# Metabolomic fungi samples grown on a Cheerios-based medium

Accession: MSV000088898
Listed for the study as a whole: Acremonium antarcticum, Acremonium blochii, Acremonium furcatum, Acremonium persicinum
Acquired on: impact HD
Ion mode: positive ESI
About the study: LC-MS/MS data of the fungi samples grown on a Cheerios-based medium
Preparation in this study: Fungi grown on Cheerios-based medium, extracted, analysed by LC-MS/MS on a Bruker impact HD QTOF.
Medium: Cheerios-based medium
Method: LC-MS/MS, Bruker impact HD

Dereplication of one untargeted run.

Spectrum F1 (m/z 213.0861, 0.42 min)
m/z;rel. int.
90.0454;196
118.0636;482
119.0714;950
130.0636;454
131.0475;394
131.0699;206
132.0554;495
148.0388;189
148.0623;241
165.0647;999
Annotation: [M+H]+ of C9H12N2O4; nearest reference NC(CO)C(O)c1ccc([N+](=O)[O-])cc1, or a close isomer. Belongs to Benzenoids / Benzene and substituted derivatives.
Peaks: 118.0636: C8H8N+ (loss of CH5NO4); 119.0714: C8H9N+•; 131.0699: C6H11O3+ (loss of C3H2N2O); 148.0388: C8H6NO2+ (loss of CH7NO2); 148.0623: C8H8N2O+•; 165.0647: C8H9N2O2+ (loss of CH4O2)

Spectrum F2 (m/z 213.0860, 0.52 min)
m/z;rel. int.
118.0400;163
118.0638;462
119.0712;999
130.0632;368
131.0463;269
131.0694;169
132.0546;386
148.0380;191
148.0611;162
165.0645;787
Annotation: Level 3: C9H12N2O4 | [M+H]+ | NC(CO)C(O)c1ccc([N+](=O)[O-])cc1 or isomer. Compound class: Benzenoids > Benzene and substituted derivatives.
Peaks: 118.0400: C8H6O+•; 118.0638: C8H8N+ (loss of CH5NO4); 119.0712: C8H9N+•; 148.0380: C8H6NO2+ (loss of CH7NO2); 148.0611: C8H8N2O+•; 165.0645: C8H9N2O2+ (loss of CH4O2)

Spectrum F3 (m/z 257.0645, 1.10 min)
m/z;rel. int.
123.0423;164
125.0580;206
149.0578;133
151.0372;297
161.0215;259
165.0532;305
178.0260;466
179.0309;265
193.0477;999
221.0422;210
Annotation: C11H13O7+; most likely C11H12O7 as [M+H]+. No structure assigned.
Peaks: 125.0580: C7H9O2+ (loss of C4H4O5); 149.0578: C9H9O2+ (loss of C2H4O5); 151.0372: C8H7O3+ (loss of C3H6O4); 161.0215: C9H5O3+ (loss of C2H8O4); 165.0532: C9H9O3+ (loss of C2H4O4); 193.0477: C10H9O4+ (loss of CH2O2 + H2O); 221.0422: C11H9O5+ (loss of 2 H2O)

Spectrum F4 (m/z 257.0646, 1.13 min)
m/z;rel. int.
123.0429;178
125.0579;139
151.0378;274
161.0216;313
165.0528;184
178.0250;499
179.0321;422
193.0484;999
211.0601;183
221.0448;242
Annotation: C11H13O7+; most likely C11H12O7 as [M+H]+. No structure assigned.
Peaks: 125.0579: C7H9O2+ (loss of C4H4O5); 151.0378: C8H7O3+ (loss of C3H6O4); 161.0216: C9H5O3+ (loss of C2H8O4); 165.0528: C9H9O3+ (loss of C2H4O4); 178.0250: C9H6O4+•; 179.0321: C9H7O4+ (loss of C2H6O3); 193.0484: C10H9O4+ (loss of CH2O2 + H2O)

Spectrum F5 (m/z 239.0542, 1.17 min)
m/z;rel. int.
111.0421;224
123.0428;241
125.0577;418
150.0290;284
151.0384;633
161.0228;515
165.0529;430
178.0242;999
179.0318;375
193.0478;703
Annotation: C11H11O6+; most likely C11H10O6 as [M+H]+. No structure assigned.
Peaks: 111.0421: C6H7O2+ (loss of C5H4O4); 125.0577: C7H9O2+ (loss of C4H2O4); 150.0290: C8H6O3+•; 151.0384: C8H7O3+ (loss of C3H4O3); 165.0529: C9H9O3+ (loss of C2H2O3); 178.0242: C9H6O4+•; 179.0318: C9H7O4+ (loss of C2H4O2); 193.0478: C10H9O4+ (loss of CH2O2)

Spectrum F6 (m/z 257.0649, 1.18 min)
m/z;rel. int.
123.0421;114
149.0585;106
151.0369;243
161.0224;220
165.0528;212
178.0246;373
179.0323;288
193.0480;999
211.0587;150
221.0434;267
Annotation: C11H13O7+; most likely C11H12O7 as [M+H]+. No structure assigned.
Peaks: 149.0585: C9H9O2+ (loss of C2H4O5); 151.0369: C8H7O3+ (loss of C3H6O4); 161.0224: C9H5O3+ (loss of C2H8O4); 165.0528: C9H9O3+ (loss of C2H4O4); 178.0246: C9H6O4+•; 179.0323: C9H7O4+ (loss of C2H6O3); 193.0480: C10H9O4+ (loss of CH2O2 + H2O); 211.0587: C10H11O5+ (loss of CH2O2)

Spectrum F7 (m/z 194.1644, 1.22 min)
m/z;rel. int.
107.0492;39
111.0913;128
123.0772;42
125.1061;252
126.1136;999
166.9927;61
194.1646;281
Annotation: Ion formula C11H20N3+; adduct and structure open.
Peaks: 111.0913: C6H11N2+ (loss of C5H9N); 125.1061: C7H13N2+ (loss of C4H7N); 194.1646: C11H20N3+ precursor

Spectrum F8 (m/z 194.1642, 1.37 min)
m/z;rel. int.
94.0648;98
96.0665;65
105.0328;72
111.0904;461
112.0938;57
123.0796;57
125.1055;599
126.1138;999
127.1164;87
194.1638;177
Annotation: Ion formula C11H20N3+; adduct and structure open.
Peaks: 94.0648: C6H8N+ (loss of C5H12N2); 111.0904: C6H11N2+ (loss of C5H9N); 125.1055: C7H13N2+ (loss of C4H7N); 194.1638: C11H20N3+ precursor

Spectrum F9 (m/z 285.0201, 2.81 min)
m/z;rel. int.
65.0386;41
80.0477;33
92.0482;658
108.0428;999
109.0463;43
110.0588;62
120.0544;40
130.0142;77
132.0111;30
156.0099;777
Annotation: Sulfachloropyridazine, C10H9ClN4O2S, [M+H]+, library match (level 2). SMILES Nc1ccc(S(=O)(=O)Nc2ccc(Cl)nn2)cc1 Stereochemistry is not determined. (Benzenoids / Benzene and substituted derivatives).
Peaks: 65.0386: C5H5+; 92.0482: C6H6N+ (*c1ccc(N)cc1); 108.0428: C6H6NO+ (loss of C4H4ClN3OS); 110.0588: C6H8NO+ (loss of C4H2ClN3OS); 120.0544: C6H6N3+ (loss of C4H4ClNO2S); 156.0099: C6H6NO2S+ (*S(=O)(=O)c1ccc(N)cc1)

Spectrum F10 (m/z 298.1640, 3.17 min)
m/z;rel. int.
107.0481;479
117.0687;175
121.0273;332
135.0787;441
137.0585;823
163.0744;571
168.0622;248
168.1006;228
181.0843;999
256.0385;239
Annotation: Ion formula C15H24NO5+; adduct and structure open.
Peaks: 107.0481: C7H7O+ (loss of C8H17NO4); 117.0687: C9H9+ (loss of C6H15NO5); 121.0273: C7H5O2+ (loss of C8H19NO3); 135.0787: C9H11O+ (loss of C6H13NO4); 137.0585: C8H9O2+ (loss of C7H15NO3); 163.0744: C10H11O2+ (loss of C5H13NO3); 168.1006: C9H14NO2+ (loss of C6H10O3); 181.0843: C10H13O3+ (loss of C5H11NO2)

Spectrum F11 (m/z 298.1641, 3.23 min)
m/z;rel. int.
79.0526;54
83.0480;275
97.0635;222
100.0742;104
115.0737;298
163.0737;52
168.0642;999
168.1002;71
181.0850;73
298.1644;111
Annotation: C15H24NO5+; most likely C15H23NO5 as [M+H]+. No structure assigned.
Peaks: 79.0526: C6H7+; 83.0480: C5H7O+; 97.0635: C6H9O+; 100.0742: C5H10NO+ (loss of C10H14O4); 115.0737: C6H11O2+ (loss of C9H13NO3); 163.0737: C10H11O2+ (loss of C5H13NO3); 168.0642: C8H10NO3+ (loss of C7H14O2); 168.1002: C9H14NO2+ (loss of C6H10O3); 181.0850: C10H13O3+ (loss of C5H11NO2); 298.1644: C15H24NO5+ precursor

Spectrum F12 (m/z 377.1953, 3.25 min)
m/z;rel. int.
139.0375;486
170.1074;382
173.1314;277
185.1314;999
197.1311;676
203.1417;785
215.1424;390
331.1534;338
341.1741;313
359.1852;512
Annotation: C21H29O6+; most likely C21H28O6 as [M+H]+. No structure assigned. Class: Naphthopyrans.
Peaks: 139.0375: C7H7O3+; 170.1074: C13H14+•; 173.1314: C13H17+; 185.1314: C14H17+ (loss of C7H12O6); 197.1311: C15H17+ (loss of C6H12O6); 203.1417: C14H19O+ (loss of C7H10O5)

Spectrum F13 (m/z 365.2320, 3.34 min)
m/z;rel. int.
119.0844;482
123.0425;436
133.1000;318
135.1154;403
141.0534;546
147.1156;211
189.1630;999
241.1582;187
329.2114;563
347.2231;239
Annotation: C21H33O5+; most likely C21H32O5 as [M+H]+. No structure assigned. Class: Naphthopyrans.
Peaks: 119.0844: C9H11+; 133.1000: C10H13+; 135.1154: C10H15+; 141.0534: C7H9O3+; 147.1156: C11H15+; 189.1630: C14H21+ (loss of C7H12O5)
Structure candidates for C21H32O5 [M+H]+, most likely first: 0.22 Talarolutin B, CC1CC(=O)C2=C(O1)OC1(C)CCC3C(C)(C)C(O)CC(O)C3(C)C1C2; 0.20 CC1CC(=O)C2=C(O1)OC1(C)C(O)CC3C(C)(C)C(O)CCC3(C)C1C2; 0.58 not listed

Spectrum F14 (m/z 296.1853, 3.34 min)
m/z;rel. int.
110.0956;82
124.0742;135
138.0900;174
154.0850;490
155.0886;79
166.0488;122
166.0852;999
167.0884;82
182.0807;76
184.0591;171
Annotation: Ion formula C16H26NO4+; adduct and structure open.
Peaks: 110.0956: C7H12N+ (loss of C9H14O4); 124.0742: C7H10NO+ (loss of C9H16O3); 138.0900: C8H12NO+ (loss of C8H14O3); 154.0850: C8H12NO2+ (loss of C8H14O2); 166.0488: C8H8NO3+ (loss of C8H18O); 166.0852: C9H12NO2+ (loss of C7H14O2); 184.0591: C8H10NO4+ (loss of C8H16)

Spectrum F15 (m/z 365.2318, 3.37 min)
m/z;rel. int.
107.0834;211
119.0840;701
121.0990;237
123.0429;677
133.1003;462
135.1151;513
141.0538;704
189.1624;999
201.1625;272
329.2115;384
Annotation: C21H33O5+; most likely C21H32O5 as [M+H]+. No structure assigned. Class: Naphthopyrans.
Peaks: 119.0840: C9H11+; 133.1003: C10H13+; 135.1151: C10H15+; 141.0538: C7H9O3+; 189.1624: C14H21+ (loss of C7H12O5); 201.1625: C15H21+ (loss of C6H12O5)
Structure candidates for C21H32O5 [M+H]+, most likely first: 0.22 Talarolutin B, CC1CC(=O)C2=C(O1)OC1(C)CCC3C(C)(C)C(O)CC(O)C3(C)C1C2; 0.20 CC1CC(=O)C2=C(O1)OC1(C)C(O)CC3C(C)(C)C(O)CCC3(C)C1C2; 0.58 not listed

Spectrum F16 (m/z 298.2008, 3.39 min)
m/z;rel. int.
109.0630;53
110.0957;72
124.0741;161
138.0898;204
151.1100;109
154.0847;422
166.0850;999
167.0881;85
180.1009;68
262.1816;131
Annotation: Ion formula C16H28NO4+; adduct and structure open.
Peaks: 109.0630: C7H9O+ (loss of C9H19NO3); 110.0957: C7H12N+ (loss of C9H16O4); 124.0741: C7H10NO+ (loss of C9H18O3); 138.0898: C8H12NO+ (loss of C8H16O3); 151.1100: C10H15O+ (loss of C6H13NO3); 154.0847: C8H12NO2+ (loss of C8H16O2); 166.0850: C9H12NO2+ (loss of C7H16O2); 180.1009: C10H14NO2+ (loss of C6H14O2)

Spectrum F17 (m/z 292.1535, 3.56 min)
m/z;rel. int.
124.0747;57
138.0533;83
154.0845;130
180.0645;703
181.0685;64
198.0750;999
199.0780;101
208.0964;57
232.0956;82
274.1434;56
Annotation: Ion formula C16H22NO4+; adduct and structure open.
Peaks: 124.0747: C7H10NO+ (loss of C9H12O3); 138.0533: C7H8NO2+ (loss of C9H14O2); 154.0845: C8H12NO2+ (loss of C8H10O2); 180.0645: C9H10NO3+ (loss of C7H12O); 198.0750: C9H12NO4+ (loss of C7H10); 232.0956: C13H14NO3+ (loss of C3H8O)

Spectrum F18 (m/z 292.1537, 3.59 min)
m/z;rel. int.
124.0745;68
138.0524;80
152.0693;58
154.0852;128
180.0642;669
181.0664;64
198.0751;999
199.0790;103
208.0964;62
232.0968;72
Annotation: C16H22NO4+; most likely C16H21NO4 as [M+H]+. No structure assigned.
Peaks: 124.0745: C7H10NO+ (loss of C9H12O3); 152.0693: C8H10NO2+ (loss of C8H12O2); 154.0852: C8H12NO2+ (loss of C8H10O2); 180.0642: C9H10NO3+ (loss of C7H12O); 198.0751: C9H12NO4+ (loss of C7H10)

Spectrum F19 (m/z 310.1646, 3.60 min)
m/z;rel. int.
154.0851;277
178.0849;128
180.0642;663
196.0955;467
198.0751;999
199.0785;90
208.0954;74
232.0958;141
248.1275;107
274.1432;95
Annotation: Best ion formula, uncertain: C16H24NO5+.
Peaks: 154.0851: C8H12NO2+ (loss of C8H12O3); 178.0849: C10H12NO2+ (loss of C6H12O3); 180.0642: C9H10NO3+ (loss of C7H14O2); 196.0955: C10H14NO3+ (loss of C6H10O2); 198.0751: C9H12NO4+ (loss of C7H12O); 208.0954: C11H14NO3+ (loss of C5H10O2)

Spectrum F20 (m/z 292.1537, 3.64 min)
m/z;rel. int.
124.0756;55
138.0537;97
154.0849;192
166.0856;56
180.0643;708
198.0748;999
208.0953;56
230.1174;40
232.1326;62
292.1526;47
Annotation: Ion formula C16H22NO4+; adduct and structure open.
Peaks: 138.0537: C7H8NO2+ (loss of C9H14O2); 154.0849: C8H12NO2+ (loss of C8H10O2); 166.0856: C9H12NO2+ (loss of C7H10O2); 180.0643: C9H10NO3+ (loss of C7H12O); 198.0748: C9H12NO4+ (loss of C7H10); 208.0953: C11H14NO3+ (loss of C5H8O); 292.1526: C16H22NO4+ precursor

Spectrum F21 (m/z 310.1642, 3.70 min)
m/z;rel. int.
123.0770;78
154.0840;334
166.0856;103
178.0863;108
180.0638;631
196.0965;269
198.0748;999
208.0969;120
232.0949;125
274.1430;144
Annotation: Ion formula C16H24NO5+; adduct and structure open. Another ion of the same compound would help confirm this.
Peaks: 154.0840: C8H12NO2+ (loss of C8H12O3); 166.0856: C9H12NO2+ (loss of C7H12O3); 180.0638: C9H10NO3+ (loss of C7H14O2); 198.0748: C9H12NO4+ (loss of C7H12O); 232.0949: C13H14NO3+ (loss of C3H10O2)

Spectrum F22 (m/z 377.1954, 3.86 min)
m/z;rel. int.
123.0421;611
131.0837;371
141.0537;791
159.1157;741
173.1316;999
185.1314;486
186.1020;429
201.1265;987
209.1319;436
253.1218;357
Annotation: Ion formula C21H29O6+; adduct and structure open. Class: Naphthopyrans.
Peaks: 131.0837: C10H11+; 141.0537: C7H9O3+; 159.1157: C12H15+; 173.1316: C13H17+; 185.1314: C14H17+ (loss of C7H12O6); 186.1020: C13H14O+•

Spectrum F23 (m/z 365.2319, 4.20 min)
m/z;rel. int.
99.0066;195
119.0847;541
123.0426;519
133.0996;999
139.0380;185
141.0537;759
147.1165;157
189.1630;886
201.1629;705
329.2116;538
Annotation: Ion formula C21H33O5+; adduct and structure open. Class: Naphthopyrans.
Peaks: 99.0066: C4H3O3+; 119.0847: C9H11+; 133.0996: C10H13+; 139.0380: C7H7O3+; 141.0537: C7H9O3+; 189.1630: C14H21+ (loss of C7H12O5)

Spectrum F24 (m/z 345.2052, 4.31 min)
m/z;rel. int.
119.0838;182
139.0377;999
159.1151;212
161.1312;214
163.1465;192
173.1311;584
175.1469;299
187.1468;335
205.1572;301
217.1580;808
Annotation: C21H29O4+; most likely C21H28O4 as [M+H]+. No structure assigned. Class: Naphthopyrans.
Peaks: 119.0838: C9H11+; 139.0377: C7H7O3+; 159.1151: C12H15+ (loss of C9H14O4); 161.1312: C12H17+ (loss of C9H12O4); 163.1465: C12H19+ (loss of C9H10O4); 173.1311: C13H17+ (loss of C8H12O4); 175.1469: C13H19+ (loss of C8H10O4); 187.1468: C14H19+ (loss of C7H10O4); 205.1572: C14H21O+ (loss of C7H8O3)
Structure candidates for C21H28O4 [M+H]+, most likely first: 0.28 CC1CC(=O)C2=C(O1)OC1(C)CCC3C(C)(C)C=CC(=O)C3(C)C1C2; 0.07 CC1CC2=C(CC3C(C)(CCC4C(C)(C)C=CC(=O)C43C)O2)C(=O)O1; 0.65 not listed

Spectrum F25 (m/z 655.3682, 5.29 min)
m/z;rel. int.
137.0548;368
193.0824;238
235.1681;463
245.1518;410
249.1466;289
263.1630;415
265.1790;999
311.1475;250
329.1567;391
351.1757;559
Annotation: No annotation.

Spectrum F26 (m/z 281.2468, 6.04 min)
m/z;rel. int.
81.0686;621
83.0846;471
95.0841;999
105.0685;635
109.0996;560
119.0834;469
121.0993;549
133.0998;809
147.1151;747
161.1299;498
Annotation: Ion formula C18H33O2+; adduct and structure open. Class: Fatty Acyls.
Peaks: 81.0686: C6H9+; 83.0846: C6H11+ (loss of C12H22O2); 95.0841: C7H11+ (loss of C11H22O2); 105.0685: C8H9+ (loss of C10H24O2); 109.0996: C8H13+ (loss of C10H20O2); 119.0834: C9H11+ (loss of C9H22O2); 121.0993: C9H13+ (loss of C9H20O2); 133.0998: C10H13+ (loss of C8H20O2); 147.1151: C11H15+ (loss of C7H18O2)
